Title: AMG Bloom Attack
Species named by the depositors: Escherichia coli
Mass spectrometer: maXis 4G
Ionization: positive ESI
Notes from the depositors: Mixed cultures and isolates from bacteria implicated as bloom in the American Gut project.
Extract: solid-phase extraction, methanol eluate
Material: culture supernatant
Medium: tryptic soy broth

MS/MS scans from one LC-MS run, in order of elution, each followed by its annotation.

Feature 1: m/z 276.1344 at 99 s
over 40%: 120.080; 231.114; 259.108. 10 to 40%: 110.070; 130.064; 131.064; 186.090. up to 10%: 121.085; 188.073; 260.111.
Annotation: The ion is C14H18N3O3+. Class: Carboxylic acids and derivatives.
Structure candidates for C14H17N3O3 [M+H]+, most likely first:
  Cyclo(S-Phe-S-Gln), NC(=O)CCC1NC(=O)C(Cc2ccccc2)NC1=O: 30%
  not listed: 70%

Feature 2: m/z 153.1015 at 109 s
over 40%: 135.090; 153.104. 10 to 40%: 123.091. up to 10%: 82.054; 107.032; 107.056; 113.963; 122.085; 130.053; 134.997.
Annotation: Likely formula C8H12N2O ([M+H]+, ion C8H13N2O+).
Structure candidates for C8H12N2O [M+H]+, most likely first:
  2-(3,6-dimethylpyrazin-2-yl)ethanol, Cc1cnc(C)c(CCO)n1: 30%
  2-(5,6-dimethylpyrazin-2-yl)ethanol, Cc1ncc(CCO)nc1C: 7%
  Cc1cnc(CCO)c(C)n1 (in silico): 6%
  not listed: 57%

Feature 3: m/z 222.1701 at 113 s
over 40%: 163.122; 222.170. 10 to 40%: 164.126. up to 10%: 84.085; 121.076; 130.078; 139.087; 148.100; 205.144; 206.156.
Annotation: Fragment formulas: 163.122 C10H15N2+, 121.076 C7H9N2+. Likely formula C11H19N5 ([M+H]+, ion C11H20N5+).

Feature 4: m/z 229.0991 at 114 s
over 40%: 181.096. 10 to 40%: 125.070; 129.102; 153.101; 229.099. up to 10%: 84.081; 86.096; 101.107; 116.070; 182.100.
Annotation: Likely formula C10H16N2O2S ([M+H]+, ion C10H17N2O2S+). Class: Carboxylic acids and derivatives.
Structure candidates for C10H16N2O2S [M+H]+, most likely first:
  cyclo(methionylpropyl), CSCCC1NC(=O)C2CCCN2C1=O: 23%
  not listed: 77%

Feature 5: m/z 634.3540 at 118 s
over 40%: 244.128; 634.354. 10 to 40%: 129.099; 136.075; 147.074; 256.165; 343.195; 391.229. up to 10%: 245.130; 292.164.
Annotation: Peaks explained: 292.164 C15H22N3O3+, 256.165 C12H22N3O3+, 136.075 C8H10NO+. Likely formula C30H47N7O8 ([M+H]+, ion C30H48N7O8+). Class: Carboxylic acids and derivatives.
Structure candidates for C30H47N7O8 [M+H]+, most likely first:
  CC(C)C(NC(=O)C(CCCCN)NC(=O)C(N)Cc1ccc(O)cc1)C(=O)N1CCCC1C(=O)NC(CCC(N)=O)C(=O)O (in silico): 21%
  CC(C)C(NC(=O)C(Cc1ccc(O)cc1)NC(=O)C(N)CCCCN)C(=O)N1CCCC1C(=O)NC(CCC(N)=O)C(=O)O (in silico): 4%
  not listed: 75%

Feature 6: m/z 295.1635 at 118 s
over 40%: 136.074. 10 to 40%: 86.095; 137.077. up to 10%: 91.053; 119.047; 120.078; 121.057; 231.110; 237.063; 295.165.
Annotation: [M+H]+ of C15H22N2O4: H-Tyr-Leu-OH, CC(C)CC(NC(=O)C(N)Cc1ccc(O)cc1)C(=O)O, or an isomer much like it. Class: Carboxylic acids and derivatives.
Structure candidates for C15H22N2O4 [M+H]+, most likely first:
  H-Tyr-Leu-OH, CC(C)CC(NC(=O)C(N)Cc1ccc(O)cc1)C(=O)O: 38%
  H-Tyr-Ile-OH, CCC(C)C(NC(=O)C(N)Cc1ccc(O)cc1)C(=O)O: 9%
  not listed: 53%

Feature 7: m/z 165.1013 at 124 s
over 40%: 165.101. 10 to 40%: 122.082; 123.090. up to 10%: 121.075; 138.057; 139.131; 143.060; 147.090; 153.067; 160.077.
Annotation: Likely formula C9H12N2O ([M+H]+, ion C9H13N2O+). Class: Diazines.

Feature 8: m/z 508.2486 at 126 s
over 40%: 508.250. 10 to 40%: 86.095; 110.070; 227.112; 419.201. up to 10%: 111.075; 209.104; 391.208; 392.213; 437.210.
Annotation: Fragment formulas: 419.201 C19H27N6O5+, 391.208 C18H27N6O4+, 110.070 C5H8N3+, 86.095 C5H12N+. Likely formula C22H33N7O7 ([M+H]+, ion C22H34N7O7+). Class: Polypeptides.
Structure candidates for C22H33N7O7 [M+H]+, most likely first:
  CCC(C)C(NC(=O)CNC(=O)C1CCC(=O)N1)C(=O)NC(Cc1cnc[nH]1)C(=O)NC(C)C(=O)O (in silico): 21%
  not listed: 79%

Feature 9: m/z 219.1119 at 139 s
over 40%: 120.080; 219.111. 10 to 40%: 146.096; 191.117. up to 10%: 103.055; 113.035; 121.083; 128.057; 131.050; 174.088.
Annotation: Main product ions: 191.117 C11H15N2O+, 146.096 C10H12N+, 120.080 C8H10N+. The ion is C12H15N2O2+. Class: Carboxylic acids and derivatives.
Structure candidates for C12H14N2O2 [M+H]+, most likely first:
  Cyclo(L-Phe-Ala), CC1NC(=O)C(Cc2ccccc2)NC1=O: 46%
  not listed: 54%

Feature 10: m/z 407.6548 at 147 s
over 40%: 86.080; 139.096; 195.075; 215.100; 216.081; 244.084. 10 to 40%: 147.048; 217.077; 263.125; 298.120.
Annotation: Unknown.

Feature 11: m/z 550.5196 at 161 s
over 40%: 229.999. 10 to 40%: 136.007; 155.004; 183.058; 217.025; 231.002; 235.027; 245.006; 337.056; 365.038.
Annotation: No annotation.

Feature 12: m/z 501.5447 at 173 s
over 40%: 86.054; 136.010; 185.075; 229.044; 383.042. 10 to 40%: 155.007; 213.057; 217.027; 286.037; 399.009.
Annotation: Not annotated.

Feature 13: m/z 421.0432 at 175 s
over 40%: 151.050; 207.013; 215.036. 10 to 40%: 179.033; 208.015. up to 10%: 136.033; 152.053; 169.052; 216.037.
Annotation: Formula only (level 4): C19H11F3N2O4S, [M+H]+.

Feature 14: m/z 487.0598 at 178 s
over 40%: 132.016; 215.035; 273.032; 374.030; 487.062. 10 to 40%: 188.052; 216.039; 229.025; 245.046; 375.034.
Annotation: No confident match or formula.

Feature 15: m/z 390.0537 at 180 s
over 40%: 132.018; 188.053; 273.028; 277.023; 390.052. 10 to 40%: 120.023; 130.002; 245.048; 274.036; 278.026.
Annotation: Ion C18H11F3N3O2S+; neutral C18H10F3N3O2S, RDBE 14; structure open.
